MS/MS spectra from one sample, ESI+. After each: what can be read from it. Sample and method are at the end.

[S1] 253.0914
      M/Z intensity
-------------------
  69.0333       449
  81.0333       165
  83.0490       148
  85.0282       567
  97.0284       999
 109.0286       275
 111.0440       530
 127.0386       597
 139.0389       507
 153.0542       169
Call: Likely formula C9H16O8 ([M+H]+, ion C9H17O8+). Observed at 1.5 min.
Annotated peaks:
  69.0333 C4H5O+
  81.0333 C5H5O+
  83.0490 C5H7O+
  85.0282 C4H5O2+
  97.0284 C5H5O2+
  109.0286 C6H5O2+
  111.0440 C6H7O2+
  127.0386 C6H7O3+
  139.0389 C7H7O3+
  153.0542 C8H9O3+

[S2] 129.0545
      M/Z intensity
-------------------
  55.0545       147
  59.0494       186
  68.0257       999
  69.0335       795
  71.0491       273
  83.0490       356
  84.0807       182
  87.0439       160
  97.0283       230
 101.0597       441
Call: The ion is best explained as C6H9O3+. Observed at 1.5 min.
Annotated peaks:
  55.0545 C4H7+ (C2H2O3 lost)
  59.0494 C3H7O+ (C3H2O2 lost)
  69.0335 C4H5O+ (C2H4O2 lost)
  71.0491 C4H7O+ (C2H2O2 lost)
  83.0490 C5H7O+ (CH2O2 lost)
  87.0439 C4H7O2+ (C2H2O lost)
  97.0283 C5H5O2+ (CH4O lost)
  101.0597 C5H9O2+ (CO lost)

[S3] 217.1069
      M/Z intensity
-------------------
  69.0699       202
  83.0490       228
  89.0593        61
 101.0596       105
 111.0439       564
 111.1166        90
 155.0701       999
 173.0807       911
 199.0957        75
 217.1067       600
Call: Composition C10H17O5+; not identified further. Observed at 1.5 min.
Annotated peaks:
  69.0699 C5H9+
  83.0490 C5H7O+
  89.0593 C4H9O2+
  101.0596 C5H9O2+
  111.0439 C6H7O2+
  111.1166 C8H15+
  155.0701 C8H11O3+ (C2H6O2 lost)
  173.0807 C8H13O4+ (C2H4O lost)
  199.0957 C10H15O4+ (H2O lost)
  217.1067 C10H17O5+ precursor

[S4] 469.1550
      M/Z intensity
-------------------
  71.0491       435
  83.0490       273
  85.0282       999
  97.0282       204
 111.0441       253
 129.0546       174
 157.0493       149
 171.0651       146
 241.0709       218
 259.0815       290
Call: Composition C18H29O14+; not identified further. Observed at 1.5 min.
Annotated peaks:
  71.0491 C4H7O+
  83.0490 C5H7O+
  85.0282 C4H5O2+
  97.0282 C5H5O2+
  111.0441 C6H7O2+
  129.0546 C6H9O3+
  157.0493 C7H9O4+
  171.0651 C8H11O4+
  241.0709 C11H13O6+
  259.0815 C11H15O7+

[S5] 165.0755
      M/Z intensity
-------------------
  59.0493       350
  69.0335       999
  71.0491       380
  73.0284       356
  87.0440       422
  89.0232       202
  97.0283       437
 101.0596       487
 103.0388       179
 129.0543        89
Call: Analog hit: 1,6-anhydro-b-glucose | OC1C2COC(O2)C(O)C1O | [M+H]+ | delta +2.0157 | +H2. So [M+H]+ of C6H12O5. The link is tentative. Observed at 1.6 min.
Annotated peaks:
  59.0493 C3H7O+
  69.0335 C4H5O+ (C2H8O4 lost)
  71.0491 C4H7O+ (C2H6O4 lost)
  73.0284 C3H5O2+ (C3H8O3 lost)
  87.0440 C4H7O2+ (C2H6O3 lost)
  97.0283 C5H5O2+ (CH8O3 lost)
  101.0596 C5H9O2+ (CH2O2 + H2O lost)
  103.0388 C4H7O3+ (C2H6O2 lost)
  129.0543 C6H9O3+ (2 H2O lost)

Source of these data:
Organisms in the study include: Aspergillaceae sp., Meruliaceae sp.
MS platform: Q Exactive Plus
This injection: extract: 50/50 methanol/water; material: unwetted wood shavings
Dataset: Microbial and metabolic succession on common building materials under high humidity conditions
Keywords: metabolomics, built environment, wood
